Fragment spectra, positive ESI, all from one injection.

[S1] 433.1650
84.0803	8
103.0047	7
118.0864	25
133.0646	14	C9H9O+
175.0754	73	C11H11O2+
379.1340	8	C26H19O3+ (3 H2O lost)
397.1425	28	C26H21O4+ (2 H2O lost)
415.1537	100	C26H23O5+ (H2O lost)
416.1577	18
433.1703	8
Which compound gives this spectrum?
The ion is best explained as C26H25O6+. Elutes at 246 s.

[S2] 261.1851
67.0547	8	C5H7+
81.0700	10	C6H9+
91.0541	20	C7H7+
93.0701	10	C7H9+
95.0856	14	C7H11+
105.0698	10	C8H9+
107.0493	11	C7H7O+
117.0702	7	C9H9+
119.0856	15	C9H11+
121.1011	15	C9H13+
131.0860	17	C10H11+
133.1011	24	C10H13+
135.0806	6	C9H11O+
145.1011	11	C11H13+
147.1167	12	C11H15+
149.0962	26	C10H13O+
159.1170	12	C12H15+
215.1791	11	C16H23+ (CH2O2 lost)
225.1644	9	C17H21+ (2 H2O lost)
233.1870	6
243.1741	16	C17H23O+ (H2O lost)
261.1852	100	precursor
Best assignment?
The ion is C17H25O2+. (p = 0.99). Elutes at 283 s.

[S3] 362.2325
106.9988	3
218.1182	3	C13H16NO2+
316.2258	6
344.2227	74	C21H30NO3+ (H2O lost)
345.2247	5
362.2330	100	precursor
Identity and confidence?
C21H32NO4+; most likely C21H31NO4 as [M+H]+. No structure assigned. (p = 0.80). Elutes at 246 s.

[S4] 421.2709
67.0546	4	C5H7+
81.0449	33	C4H5N2+
81.0698	5	C6H9+
83.0607	4	C4H7N2+
95.0855	4	C7H11+
123.9888	3
127.0502	75	C5H7N2O2+
309.7104	4
375.2646	13	C22H35N2O3+ (CH2O2 lost)
376.2691	4
421.2682	100	precursor
Best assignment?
The ion is C23H37N2O5+. (p = 0.93). Elutes at 262 s.

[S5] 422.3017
69.0702	6	C5H9+
79.0544	10	C6H7+
81.0701	9	C6H9+
87.0440	7	C4H7O2+
93.0698	9	C7H9+
95.0858	10	C7H11+
104.0708	6	C4H10NO2+
107.0854	10	C8H11+
121.1016	13	C9H13+
124.0396	7	C6H6NO2+
128.0816	7	C5H10N3O+
135.1166	9	C10H15+
146.0923	100	C5H12N3O2+
149.1325	8	C11H17+
272.2869	5
277.2148	12	C16H27N3O+•
279.9283	5
422.3039	32	precursor
Annotation?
Best ion formula, uncertain: C23H40N3O4+. (p = 0.75). Elutes at 290 s.

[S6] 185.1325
67.0547	4	C5H7+
69.0701	7	C5H9+
79.0546	3	C6H7+
81.0701	4	C6H9+
84.9598	8
91.0540	3	C7H7+ (C7H10 lost)
93.0701	5	C7H9+ (C7H8 lost)
105.0700	4	C8H9+ (C6H8 lost)
115.8850	3
117.0698	21	C9H9+ (C5H8 lost)
129.0699	18	C10H9+ (C4H8 lost)
131.0851	3	C10H11+ (C4H6 lost)
139.1123	4
143.0855	28	C11H11+ (C3H6 lost)
157.1013	13	C12H13+ (C2H4 lost)
185.1326	100	precursor
Identity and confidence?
The ion is C14H17+. (p = 1.00). Elutes at 231 s.

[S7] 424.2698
71.0499	17	C4H7O+
78.0093	18
93.0700	29	C7H9+
100.0756	80	C5H10NO+
103.8822	21
107.0856	26	C8H11+
116.0711	19	C5H10NO2+
147.1170	28	C11H15+
252.9169	18
261.1883	29
263.2021	25
289.1805	34	C18H25O3+
300.1851	27
330.2068	37	C20H28NO3+ (C3H10O3 lost)
370.2381	47	C23H32NO3+ (3 H2O lost)
388.2487	65	C23H34NO4+ (2 H2O lost)
401.3450	25
406.2599	100	C23H36NO5+ (H2O lost)
424.2745	37	precursor
What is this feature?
Best ion formula, uncertain: C23H38NO6+. (p = 0.80). Elutes at 252 s.

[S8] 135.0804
55.0183	10
55.0546	6	C4H7+ (C5H4O lost)
67.0546	30	C5H7+ (C4H4O lost)
69.0702	10	C5H9+ (C4H2O lost)
79.0544	75	C6H7+ (C3H4O lost)
81.0702	17	C6H9+ (C3H2O lost)
91.0543	17	C7H7+ (C2H4O lost)
93.0699	100	C7H9+ (C2H2O lost)
94.0728	3
95.0490	7	C6H7O+ (C3H4 lost)
105.0701	6	C8H9+ (CH2O lost)
107.0491	11
107.0856	100	C8H11+ (CO lost)
108.0888	4
109.0650	3	C7H9O+ (C2H2 lost)
117.0700	8	C9H9+ (H2O lost)
135.0806	64	precursor
What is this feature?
Level 3: related to the [M+H]+ ion of Benzyl alcohol, OCc1ccccc1, with +C2H2 (+26.0157 Da). Ion C9H11O+, neutral C9H10O. Likely change: C2H2 more (two carbons and a double bond). Treat the relationship as a lead only. Elutes at 245 s.

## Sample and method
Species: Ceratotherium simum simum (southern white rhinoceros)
Acquired on: Q Exactive
Health: healthy
Material: feces
Extract: methanol-water (1:1)
Sex: female
Latitude and longitude as deposited: 32.88 N, 117.23 W
Setting: zoo
Method: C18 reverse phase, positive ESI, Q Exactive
Dataset: SD Zoo - Rhino fecal samples 2019
Repository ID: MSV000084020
